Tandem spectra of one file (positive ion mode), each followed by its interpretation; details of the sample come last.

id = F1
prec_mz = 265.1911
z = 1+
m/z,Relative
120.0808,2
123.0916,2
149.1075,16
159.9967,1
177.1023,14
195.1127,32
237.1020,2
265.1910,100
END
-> Composition C15H25N2O2+; not identified further. Estimated probability 0.99. Elutes at 6.1 min.
Peak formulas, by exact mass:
120.0808: C8H10N+
123.0916: C7H11N2+
149.1075: C9H13N2+
177.1023: C10H13N2O+ (C5H12O lost)
195.1127: C10H15N2O2+ (C5H10 lost)
265.1910: C15H25N2O2+ precursor

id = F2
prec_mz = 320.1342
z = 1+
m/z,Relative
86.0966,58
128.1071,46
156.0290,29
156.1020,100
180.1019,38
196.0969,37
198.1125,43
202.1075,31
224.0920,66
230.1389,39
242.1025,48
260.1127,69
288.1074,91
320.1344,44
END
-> Composition C13H22NO8+; not identified further. Estimated probability 1.00. Elutes at 6.1 min.
Peak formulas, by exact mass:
86.0966: C5H12N+
128.1071: C7H14NO+
156.0290: C6H6NO4+
156.1020: C8H14NO2+
180.1019: C10H14NO2+
196.0969: C10H14NO3+
198.1125: C10H16NO3+
202.1075: C9H16NO4+
224.0920: C11H14NO4+ (C2H8O4 lost)
230.1389: C11H20NO4+ (C2H2O4 lost)
242.1025: C11H16NO5+ (C2H6O3 lost)
260.1127: C11H18NO6+ (C2H4O2 lost)
288.1074: C12H18NO7+ (CH4O lost)
320.1344: C13H22NO8+ precursor

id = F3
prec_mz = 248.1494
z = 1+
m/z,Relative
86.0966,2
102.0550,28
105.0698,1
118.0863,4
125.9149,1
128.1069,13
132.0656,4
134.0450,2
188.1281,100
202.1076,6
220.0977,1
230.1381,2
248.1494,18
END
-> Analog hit: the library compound | CC(C)CC(NC(C(=O)O)C(C)O)C(=O)O | [M+H]+ | delta +14.0157 | +CH2. So [M+H]+ of C11H21NO5. The formula is firmer than the structure. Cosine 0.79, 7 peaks. Elutes at 6.2 min.
Peak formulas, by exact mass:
86.0966: C5H12N+
102.0550: C4H8NO2+
128.1069: C7H14NO+
132.0656: C5H10NO3+
188.1281: C9H18NO3+ (C2H4O2 lost)
202.1076: C9H16NO4+ (C2H6O lost)
230.1381: C11H20NO4+ (H2O lost)
248.1494: C11H22NO5+ precursor

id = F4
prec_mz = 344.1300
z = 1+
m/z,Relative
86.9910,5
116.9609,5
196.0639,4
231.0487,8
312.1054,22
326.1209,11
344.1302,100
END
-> Not annotated. Elutes at 6.2 min.

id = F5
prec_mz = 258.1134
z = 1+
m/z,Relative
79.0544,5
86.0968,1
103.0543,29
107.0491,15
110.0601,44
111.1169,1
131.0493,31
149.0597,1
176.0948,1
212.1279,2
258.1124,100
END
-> Composition C15H16NO3+; not identified further. Estimated probability 1.00. Elutes at 6.3 min.
Peak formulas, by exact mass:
79.0544: C6H7+
103.0543: C8H7+
107.0491: C7H7O+
110.0601: C6H8NO+
131.0493: C9H7O+
258.1124: C15H16NO3+ precursor

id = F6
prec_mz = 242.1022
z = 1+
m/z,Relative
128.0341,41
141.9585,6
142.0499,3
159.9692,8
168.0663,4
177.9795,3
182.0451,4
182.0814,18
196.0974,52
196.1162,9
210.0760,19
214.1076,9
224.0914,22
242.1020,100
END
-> Composition C11H16NO5+; not identified further. Estimated probability 1.00. Elutes at 6.3 min.
Peak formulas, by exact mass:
128.0341: C5H6NO3+
142.0499: C6H8NO3+
168.0663: C8H10NO3+ (C3H6O2 lost)
182.0451: C8H8NO4+ (C3H8O lost)
182.0814: C9H12NO3+ (C2H4O2 lost)
196.0974: C10H14NO3+ (CH2O2 lost)
210.0760: C10H12NO4+ (CH4O lost)
214.1076: C10H16NO4+ (CO lost)
224.0914: C11H14NO4+ (H2O lost)
242.1020: C11H16NO5+ precursor

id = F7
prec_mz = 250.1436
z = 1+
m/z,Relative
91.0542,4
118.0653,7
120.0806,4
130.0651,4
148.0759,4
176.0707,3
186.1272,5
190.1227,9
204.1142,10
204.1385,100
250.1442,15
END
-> Composition C14H20NO3+; not identified further. Estimated probability 1.00. Elutes at 6.3 min.
Peak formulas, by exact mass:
91.0542: C7H7+
118.0653: C8H8N+
120.0806: C8H10N+
130.0651: C9H8N+
186.1272: C13H16N+ (CH2O2 + H2O lost)
190.1227: C12H16NO+ (C2H4O2 lost)
204.1385: C13H18NO+ (CH2O2 lost)
250.1442: C14H20NO3+ precursor

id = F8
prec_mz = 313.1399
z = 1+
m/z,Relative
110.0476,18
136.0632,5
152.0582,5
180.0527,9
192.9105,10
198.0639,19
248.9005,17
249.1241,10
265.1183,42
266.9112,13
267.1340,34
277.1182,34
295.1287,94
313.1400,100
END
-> Likely formula C14H20N2O6 ([M+H]+, ion C14H21N2O6+). Estimated probability 0.74. Elutes at 6.3 min.
Peak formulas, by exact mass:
110.0476: C5H6N2O+•
198.0639: C8H10N2O4+•
249.1241: C13H17N2O3+ (CH2O2 + H2O lost)
265.1183: C13H17N2O4+ (CH4O2 lost)
267.1340: C13H19N2O4+ (CH2O2 lost)
277.1182: C14H17N2O4+ (2 H2O lost)
295.1287: C14H19N2O5+ (H2O lost)
313.1400: C14H21N2O6+ precursor

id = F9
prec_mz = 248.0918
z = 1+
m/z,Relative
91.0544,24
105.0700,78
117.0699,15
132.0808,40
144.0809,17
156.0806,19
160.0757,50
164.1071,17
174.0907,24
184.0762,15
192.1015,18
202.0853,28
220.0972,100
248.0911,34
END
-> Composition C13H14NO4+; not identified further. Estimated probability 0.99. Elutes at 6.3 min.
Peak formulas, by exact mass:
91.0544: C7H7+
105.0700: C8H9+
117.0699: C9H9+
132.0808: C9H10N+
144.0809: C10H10N+
156.0806: C11H10N+ (C2H4O4 lost)
160.0757: C10H10NO+ (C3H4O3 lost)
164.1071: C10H14NO+ (C3O3 lost)
174.0907: C11H12NO+ (C2H2O3 lost)
184.0762: C12H10NO+ (CH2O2 + H2O lost)
192.1015: C11H14NO2+ (C2O2 lost)
220.0972: C12H14NO3+ (CO lost)
248.0911: C13H14NO4+ precursor

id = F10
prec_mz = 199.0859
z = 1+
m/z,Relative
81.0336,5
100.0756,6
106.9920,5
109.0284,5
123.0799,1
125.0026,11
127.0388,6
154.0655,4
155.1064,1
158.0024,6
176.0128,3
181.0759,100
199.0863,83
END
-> Likely formula C12H10N2O ([M+H]+, ion C12H11N2O+). Estimated probability 0.98. Elutes at 6.4 min.
Possible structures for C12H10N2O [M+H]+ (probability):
7% OCc1nccc2c1[nH]c1ccccc12
5% 9H-pyrido[3,4-b]indol-3-ylmethanol, OCc1cc2c(cn1)[nH]c1ccccc12
3% 4-Nitrosodiphenylamine, O=Nc1ccc(Nc2ccccc2)cc1
85% none of these
Peak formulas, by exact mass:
81.0336: C5H5O+
181.0759: C12H9N2+ (H2O lost)
199.0863: C12H11N2O+ precursor

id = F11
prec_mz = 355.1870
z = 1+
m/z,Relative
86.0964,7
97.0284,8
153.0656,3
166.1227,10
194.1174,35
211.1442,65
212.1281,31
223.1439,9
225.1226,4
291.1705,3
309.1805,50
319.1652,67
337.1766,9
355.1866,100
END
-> Likely formula C17H26N2O6 ([M+H]+, ion C17H27N2O6+). Estimated probability 0.84. Elutes at 6.4 min.
Possible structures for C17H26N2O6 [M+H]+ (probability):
27% CC(C)CC1C(=O)N2CCCC2C2(O)OC(C(=O)O)(C(C)C)C(=O)N12
73% none of these
Peak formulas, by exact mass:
86.0964: C5H12N+
97.0284: C5H5O2+
153.0656: C7H9N2O2+
166.1227: C10H16NO+
194.1174: C11H16NO2+
211.1442: C11H19N2O2+
212.1281: C11H18NO3+
223.1439: C12H19N2O2+
225.1226: C11H17N2O3+
291.1705: C16H23N2O3+ (CH2O2 + H2O lost)
309.1805: C16H25N2O4+ (CH2O2 lost)
319.1652: C17H23N2O4+ (2 H2O lost)
337.1766: C17H25N2O5+ (H2O lost)
355.1866: C17H27N2O6+ precursor

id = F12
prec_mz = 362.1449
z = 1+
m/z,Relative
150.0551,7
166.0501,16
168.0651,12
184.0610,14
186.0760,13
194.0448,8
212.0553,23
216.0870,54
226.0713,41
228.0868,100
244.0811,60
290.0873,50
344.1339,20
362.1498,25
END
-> Composition C15H24NO9+; not identified further. Estimated probability 0.95. Elutes at 6.4 min.
Peak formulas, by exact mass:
150.0551: C8H8NO2+
166.0501: C8H8NO3+
168.0651: C8H10NO3+
184.0610: C8H10NO4+
186.0760: C8H12NO4+
194.0448: C9H8NO4+
212.0553: C9H10NO5+
216.0870: C9H14NO5+
226.0713: C10H12NO5+
228.0868: C10H14NO5+
244.0811: C10H14NO6+
290.0873: C11H16NO8+ (C4H8O lost)
344.1339: C15H22NO8+ (H2O lost)

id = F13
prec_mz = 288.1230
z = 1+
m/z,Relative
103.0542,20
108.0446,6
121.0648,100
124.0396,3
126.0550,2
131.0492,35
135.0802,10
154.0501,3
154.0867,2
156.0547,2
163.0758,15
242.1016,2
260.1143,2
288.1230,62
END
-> Best ion formula, uncertain: C16H18NO4+. Estimated probability 0.78. Elutes at 6.5 min.
Peak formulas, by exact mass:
103.0542: C8H7+
108.0446: C6H6NO+
121.0648: C8H9O+
131.0492: C9H7O+
135.0802: C9H11O+
163.0758: C10H11O2+
288.1230: C16H18NO4+ precursor

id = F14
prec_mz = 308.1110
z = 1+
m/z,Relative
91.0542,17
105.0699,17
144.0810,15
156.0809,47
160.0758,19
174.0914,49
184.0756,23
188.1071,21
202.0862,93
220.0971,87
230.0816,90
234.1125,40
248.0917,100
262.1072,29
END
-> Composition C15H18NO6+; not identified further. Class: Carboxylic acids and derivatives. Estimated probability 1.00. Elutes at 6.5 min.
Peak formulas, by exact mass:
91.0542: C7H7+
105.0699: C8H9+
144.0810: C10H10N+
156.0809: C11H10N+
160.0758: C10H10NO+
174.0914: C11H12NO+
184.0756: C12H10NO+
188.1071: C12H14NO+
202.0862: C12H12NO2+
220.0971: C12H14NO3+ (C3H4O3 lost)
230.0816: C13H12NO3+ (C2H6O3 lost)
234.1125: C13H16NO3+ (C2H2O3 lost)
248.0917: C13H14NO4+ (C2H4O2 lost)
262.1072: C14H16NO4+ (CH2O2 lost)

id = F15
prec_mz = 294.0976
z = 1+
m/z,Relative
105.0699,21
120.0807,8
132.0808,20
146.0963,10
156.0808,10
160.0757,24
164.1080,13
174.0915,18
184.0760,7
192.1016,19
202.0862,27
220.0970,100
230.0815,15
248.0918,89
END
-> Composition C14H16NO6+; not identified further. Estimated probability 1.00. Elutes at 6.5 min.
Peak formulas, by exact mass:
105.0699: C8H9+
120.0807: C8H10N+
132.0808: C9H10N+
146.0963: C10H12N+
156.0808: C11H10N+
160.0757: C10H10NO+
164.1080: C10H14NO+
174.0915: C11H12NO+
184.0760: C12H10NO+
192.1016: C11H14NO2+
202.0862: C12H12NO2+ (C2H4O4 lost)
220.0970: C12H14NO3+ (C2H2O3 lost)
230.0815: C13H12NO3+ (CH2O2 + H2O lost)
248.0918: C13H14NO4+ (CH2O2 lost)

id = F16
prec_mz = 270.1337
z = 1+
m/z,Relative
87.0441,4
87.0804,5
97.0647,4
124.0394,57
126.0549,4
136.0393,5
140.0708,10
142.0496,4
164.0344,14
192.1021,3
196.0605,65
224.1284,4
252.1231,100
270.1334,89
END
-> Likely formula C13H19NO5 ([M+H]+, ion C13H20NO5+). Estimated probability 0.87. Elutes at 6.5 min.
Possible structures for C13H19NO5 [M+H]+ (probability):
13% COC(O)(CC(C)C)C1Oc2cc(C)[nH]c(=O)c2O1
87% none of these
Peak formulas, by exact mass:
87.0804: C5H11O+
97.0647: C6H9O+
124.0394: C6H6NO2+
136.0393: C7H6NO2+
140.0708: C7H10NO2+
142.0496: C6H8NO3+
196.0605: C9H10NO4+ (C4H10O lost)
224.1284: C12H18NO3+ (CH2O2 lost)
252.1231: C13H18NO4+ (H2O lost)
270.1334: C13H20NO5+ precursor

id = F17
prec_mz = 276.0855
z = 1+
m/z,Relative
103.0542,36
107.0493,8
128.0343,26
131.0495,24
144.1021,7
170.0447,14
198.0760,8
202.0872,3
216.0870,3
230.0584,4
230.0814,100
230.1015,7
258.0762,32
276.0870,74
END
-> Likely formula C14H13NO5 ([M+H]+, ion C14H14NO5+). Estimated probability 0.73. Elutes at 6.6 min.
Peak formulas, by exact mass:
103.0542: C8H7+
107.0493: C7H7O+
128.0343: C5H6NO3+
131.0495: C9H7O+
170.0447: C7H8NO4+
230.0814: C13H12NO3+ (CH2O2 lost)
258.0762: C14H12NO4+ (H2O lost)
276.0870: C14H14NO5+ precursor

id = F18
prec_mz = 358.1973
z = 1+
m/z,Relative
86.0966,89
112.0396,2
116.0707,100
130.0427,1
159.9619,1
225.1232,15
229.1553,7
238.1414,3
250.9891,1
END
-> Likely formula C16H27N3O6 ([M+H]+, ion C16H28N3O6+). Class: Carboxylic acids and derivatives. Estimated probability 0.97. Elutes at 6.6 min.
Possible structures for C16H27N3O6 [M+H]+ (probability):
12% CCC(C)C(NC(=O)C(CO)NC(C)=O)C(=O)N1CCCC1C(=O)O (in silico)
88% none of these
Peak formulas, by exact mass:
86.0966: C5H12N+
116.0707: C5H10NO2+
225.1232: C11H17N2O3+
229.1553: C11H21N2O3+

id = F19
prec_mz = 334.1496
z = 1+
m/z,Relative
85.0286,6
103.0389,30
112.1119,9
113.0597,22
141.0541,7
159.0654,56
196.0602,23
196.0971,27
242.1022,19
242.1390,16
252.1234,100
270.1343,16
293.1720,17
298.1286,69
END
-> Composition C14H24NO8+; not identified further. Class: Carboxylic acids and derivatives. Estimated probability 0.97. Elutes at 6.6 min.
Peak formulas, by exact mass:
85.0286: C4H5O2+
103.0389: C4H7O3+
112.1119: C7H14N+
113.0597: C6H9O2+
141.0541: C7H9O3+
159.0654: C7H11O4+
196.0971: C10H14NO3+
242.1022: C11H16NO5+ (C3H8O3 lost)
242.1390: C12H20NO4+ (C2H4O4 lost)
252.1234: C13H18NO4+ (CH6O4 lost)
270.1343: C13H20NO5+ (CH2O2 + H2O lost)
298.1286: C14H20NO6+ (2 H2O lost)

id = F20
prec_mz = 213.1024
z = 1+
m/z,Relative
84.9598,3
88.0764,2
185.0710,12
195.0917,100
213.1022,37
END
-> Likely formula C13H12N2O ([M+H]+, ion C13H13N2O+). Estimated probability 0.98. Elutes at 6.7 min.
Possible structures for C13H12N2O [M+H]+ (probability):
14% Cordysinin C, CC(O)c1nccc2c1[nH]c1ccccc12
6% 2-(9H-beta-Carbolin-1-yl)ethanol, OCCc1nccc2c1[nH]c1ccccc12
4% 1-(1H-perimidin-2-yl)ethanol, CC(O)C1=Nc2cccc3cccc(c23)N1
3% 1-(9H-pyrido[3,4-b]indol-3-yl)ethanol, CC(O)c1cc2c(cn1)[nH]c1ccccc12
73% none of these
Peak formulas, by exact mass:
185.0710: C11H9N2O+ (C2H4 lost)
195.0917: C13H11N2+ (H2O lost)
213.1022: C13H13N2O+ precursor

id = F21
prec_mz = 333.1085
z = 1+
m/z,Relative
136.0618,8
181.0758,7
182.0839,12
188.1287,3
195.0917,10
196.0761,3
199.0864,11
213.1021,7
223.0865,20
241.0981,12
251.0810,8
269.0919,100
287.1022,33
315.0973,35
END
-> Likely formula C16H16N2O6 ([M+H]+, ion C16H17N2O6+). Estimated probability 0.99. Elutes at 6.7 min.
Possible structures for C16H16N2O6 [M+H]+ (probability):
23% O=C(O)CCC1(C(=O)O)NC(C(=O)O)Cc2c1[nH]c1ccccc21
17% Nc1ccc(-c2ccc(N)c(OCC(=O)O)c2)cc1OCC(=O)O
10% Nc1ccc(-c2ccc(N)c(C(O)C(=O)O)c2)cc1C(O)C(=O)O
50% none of these
Peak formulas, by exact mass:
181.0758: C12H9N2+
182.0839: C12H10N2+•
195.0917: C13H11N2+
199.0864: C12H11N2O+
213.1021: C13H13N2O+
223.0865: C14H11N2O+
241.0981: C14H13N2O2+ (C2H4O4 lost)
251.0810: C15H11N2O2+ (CH6O4 lost)
269.0919: C15H13N2O3+ (CH2O2 + H2O lost)
287.1022: C15H15N2O4+ (CH2O2 lost)
315.0973: C16H15N2O5+ (H2O lost)

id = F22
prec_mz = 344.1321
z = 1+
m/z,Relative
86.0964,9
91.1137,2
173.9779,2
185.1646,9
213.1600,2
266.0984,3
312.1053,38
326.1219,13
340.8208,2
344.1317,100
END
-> Likely formula C13H23NO8 ([M+Na]+, ion C13H23NNaO8+). Estimated probability 0.93. Elutes at 6.7 min.
Peak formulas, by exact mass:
86.0964: C5H12N+
312.1053: C12H19NNaO7+ (CH4O lost)
326.1219: C13H21NNaO7+ (H2O lost)
344.1317: C13H23NNaO8+ precursor

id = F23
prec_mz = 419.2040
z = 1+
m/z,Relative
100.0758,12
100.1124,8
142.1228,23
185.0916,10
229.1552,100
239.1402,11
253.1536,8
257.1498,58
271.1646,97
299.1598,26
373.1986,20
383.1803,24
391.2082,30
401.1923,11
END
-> Composition C18H31N2O9+; not identified further. Estimated probability 0.97. Elutes at 6.7 min.
Peak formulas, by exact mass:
100.0758: C5H10NO+
100.1124: C6H14N+
142.1228: C8H16NO+
185.0916: C8H13N2O3+
229.1552: C11H21N2O3+
239.1402: C12H19N2O3+
253.1536: C13H21N2O3+
257.1498: C12H21N2O4+
271.1646: C13H23N2O4+
299.1598: C14H23N2O5+
373.1986: C17H29N2O7+ (CH2O2 lost)
383.1803: C18H27N2O7+ (2 H2O lost)
391.2082: C17H31N2O8+ (CO lost)
401.1923: C18H29N2O8+ (H2O lost)

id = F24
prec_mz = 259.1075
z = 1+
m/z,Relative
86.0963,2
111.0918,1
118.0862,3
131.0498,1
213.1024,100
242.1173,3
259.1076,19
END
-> Likely formula C14H14N2O3 ([M+H]+, ion C14H15N2O3+). Estimated probability 0.86. Elutes at 6.8 min.
Peak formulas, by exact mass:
213.1024: C13H13N2O+ (CH2O2 lost)
259.1076: C14H15N2O3+ precursor

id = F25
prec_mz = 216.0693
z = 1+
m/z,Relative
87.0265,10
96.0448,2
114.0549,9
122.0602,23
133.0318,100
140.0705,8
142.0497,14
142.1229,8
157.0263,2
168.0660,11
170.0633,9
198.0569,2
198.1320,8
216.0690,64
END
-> Composition C9H14NO3S+; not identified further. Class: Carboxylic acids and derivatives. Estimated probability 0.94. Elutes at 6.8 min.
Peak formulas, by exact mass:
87.0265: C4H7S+
114.0549: C5H8NO2+
122.0602: C7H8NO+ (C2H6O2S lost)
133.0318: C5H9O2S+ (C4H5NO lost)
140.0705: C7H10NO2+ (C2H4OS lost)
142.0497: C6H8NO3+ (C3H6S lost)
168.0660: C8H10NO3+ (CH4S lost)
170.0633: C8H12NOS+ (CH2O2 lost)
216.0690: C9H14NO3S+ precursor

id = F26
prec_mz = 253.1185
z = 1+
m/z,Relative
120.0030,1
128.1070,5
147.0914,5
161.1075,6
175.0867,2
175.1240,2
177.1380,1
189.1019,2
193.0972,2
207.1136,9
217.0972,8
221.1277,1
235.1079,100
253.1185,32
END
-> Likely formula C12H16N2O4 ([M+H]+, ion C12H17N2O4+). Estimated probability 0.97. Elutes at 6.9 min.
Possible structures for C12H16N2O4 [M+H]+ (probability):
17% 3-ethyl-2,5-pyrazinedipropanoic acid, CCc1nc(CCC(=O)O)cnc1CCC(=O)O
13% Cc1nc(CCC(=O)O)c(C)nc1CCC(=O)O
5% OCC1Cc2nc3c(nc2CO1)C(CO)OCC3
65% none of these
Peak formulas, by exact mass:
128.1070: C7H14NO+
147.0914: C9H11N2+
161.1075: C10H13N2+ (C2H4O4 lost)
207.1136: C11H15N2O2+ (CH2O2 lost)
217.0972: C12H13N2O2+ (2 H2O lost)
235.1079: C12H15N2O3+ (H2O lost)
253.1185: C12H17N2O4+ precursor

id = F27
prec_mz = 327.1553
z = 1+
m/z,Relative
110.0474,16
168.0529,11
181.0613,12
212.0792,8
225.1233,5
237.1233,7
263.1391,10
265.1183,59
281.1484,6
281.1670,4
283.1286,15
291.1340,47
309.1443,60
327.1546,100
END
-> Likely formula C15H22N2O6 ([M+H]+, ion C15H23N2O6+). Estimated probability 0.98. Elutes at 7.0 min.
Peak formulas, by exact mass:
110.0474: C5H6N2O+•
168.0529: C7H8N2O3+•
181.0613: C8H9N2O3+
212.0792: C9H12N2O4+•
225.1233: C11H17N2O3+
237.1233: C12H17N2O3+ (C3H6O3 lost)
263.1391: C14H19N2O3+ (CH2O2 + H2O lost)
265.1183: C13H17N2O4+ (C2H6O2 lost)
283.1286: C13H19N2O5+ (C2H4O lost)
291.1340: C15H19N2O4+ (2 H2O lost)
309.1443: C15H21N2O5+ (H2O lost)
327.1546: C15H23N2O6+ precursor

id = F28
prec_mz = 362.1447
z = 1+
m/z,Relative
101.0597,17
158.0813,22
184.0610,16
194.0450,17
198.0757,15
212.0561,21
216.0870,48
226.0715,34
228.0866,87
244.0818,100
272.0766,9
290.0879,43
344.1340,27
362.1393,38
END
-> Composition C15H24NO9+; not identified further. Estimated probability 0.95. Elutes at 7.0 min.
Peak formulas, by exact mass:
101.0597: C5H9O2+
158.0813: C7H12NO3+
184.0610: C8H10NO4+
194.0450: C9H8NO4+
198.0757: C9H12NO4+
212.0561: C9H10NO5+
216.0870: C9H14NO5+
226.0715: C10H12NO5+
228.0866: C10H14NO5+
244.0818: C10H14NO6+
272.0766: C11H14NO7+ (C4H10O2 lost)
290.0879: C11H16NO8+ (C4H8O lost)
344.1340: C15H22NO8+ (H2O lost)

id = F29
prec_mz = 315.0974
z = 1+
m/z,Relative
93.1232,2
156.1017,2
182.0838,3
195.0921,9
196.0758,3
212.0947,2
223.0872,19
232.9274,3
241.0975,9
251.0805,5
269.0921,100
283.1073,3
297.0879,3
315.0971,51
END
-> Likely formula C16H14N2O5 ([M+H]+, ion C16H15N2O5+). Estimated probability 0.87. Elutes at 7.1 min.
Peak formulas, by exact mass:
195.0921: C13H11N2+
223.0872: C14H11N2O+ (C2H4O4 lost)
241.0975: C14H13N2O2+ (C2H2O3 lost)
251.0805: C15H11N2O2+ (CH2O2 + H2O lost)
269.0921: C15H13N2O3+ (CH2O2 lost)
315.0971: C16H15N2O5+ precursor

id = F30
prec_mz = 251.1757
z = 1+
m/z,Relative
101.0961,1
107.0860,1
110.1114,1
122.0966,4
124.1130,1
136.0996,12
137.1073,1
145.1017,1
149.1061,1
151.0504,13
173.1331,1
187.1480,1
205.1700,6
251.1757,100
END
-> Likely formula C14H22N2O2 ([M+H]+, ion C14H23N2O2+). Class: Carboxylic acids and derivatives. Estimated probability 0.88. Elutes at 7.2 min.
Peak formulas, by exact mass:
101.0961: C6H13O+
107.0860: C8H11+
122.0966: C8H12N+
124.1130: C8H14N+
136.0996: C8H12N2+•
137.1073: C8H13N2+
145.1017: C11H13+
151.0504: C7H7N2O2+
173.1331: C13H17+ (CH6N2O2 lost)
205.1700: C13H21N2+ (CH2O2 lost)
251.1757: C14H23N2O2+ precursor

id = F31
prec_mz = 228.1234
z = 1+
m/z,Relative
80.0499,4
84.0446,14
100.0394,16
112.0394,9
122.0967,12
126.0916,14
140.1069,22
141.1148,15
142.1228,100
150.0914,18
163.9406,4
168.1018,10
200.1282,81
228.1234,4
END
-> Composition C11H18NO4+; not identified further. Estimated probability 1.00. Elutes at 7.2 min.
Peak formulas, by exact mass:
84.0446: C4H6NO+
100.0394: C4H6NO2+
112.0394: C5H6NO2+
122.0967: C8H12N+
126.0916: C7H12NO+
140.1069: C8H14NO+ (C3H4O3 lost)
142.1228: C8H16NO+ (C3H2O3 lost)
150.0914: C9H12NO+ (C2H6O3 lost)
168.1018: C9H14NO2+ (C2H4O2 lost)
200.1282: C10H18NO3+ (CO lost)
228.1234: C11H18NO4+ precursor

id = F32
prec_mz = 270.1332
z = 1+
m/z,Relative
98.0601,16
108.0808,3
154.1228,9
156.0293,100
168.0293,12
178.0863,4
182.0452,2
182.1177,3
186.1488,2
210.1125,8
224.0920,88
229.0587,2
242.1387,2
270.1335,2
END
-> Best ion formula, uncertain: C13H20NO5+. Estimated probability 0.79. Elutes at 7.2 min.
Peak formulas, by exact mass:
98.0601: C5H8NO+
154.1228: C9H16NO+
156.0293: C6H6NO4+
168.0293: C7H6NO4+
178.0863: C10H12NO2+ (C3H8O3 lost)
210.1125: C11H16NO3+ (C2H4O2 lost)
224.0920: C11H14NO4+ (C2H6O lost)
270.1335: C13H20NO5+ precursor

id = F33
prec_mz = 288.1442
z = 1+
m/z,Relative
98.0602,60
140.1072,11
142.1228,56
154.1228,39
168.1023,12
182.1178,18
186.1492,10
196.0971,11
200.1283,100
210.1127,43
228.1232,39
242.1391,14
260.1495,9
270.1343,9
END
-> Composition C13H22NO6+; not identified further. Estimated probability 1.00. Elutes at 7.2 min.
Peak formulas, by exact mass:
98.0602: C5H8NO+
140.1072: C8H14NO+
142.1228: C8H16NO+
154.1228: C9H16NO+
168.1023: C9H14NO2+
182.1178: C10H16NO2+
186.1492: C10H20NO2+
196.0971: C10H14NO3+ (C3H8O3 lost)
200.1283: C10H18NO3+ (C3H4O3 lost)
210.1127: C11H16NO3+ (C2H6O3 lost)
228.1232: C11H18NO4+ (C2H4O2 lost)
242.1391: C12H20NO4+ (CH2O2 lost)
260.1495: C12H22NO5+ (CO lost)
270.1343: C13H20NO5+ (H2O lost)

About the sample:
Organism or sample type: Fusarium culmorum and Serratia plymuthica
Mass spectrometer: Q-Exactive
Preparation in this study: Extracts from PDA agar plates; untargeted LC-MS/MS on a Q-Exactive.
Treatment: co-culture interaction zone
Medium: PDA agar
Title: Fusarium - Serratia Interaction
MassIVE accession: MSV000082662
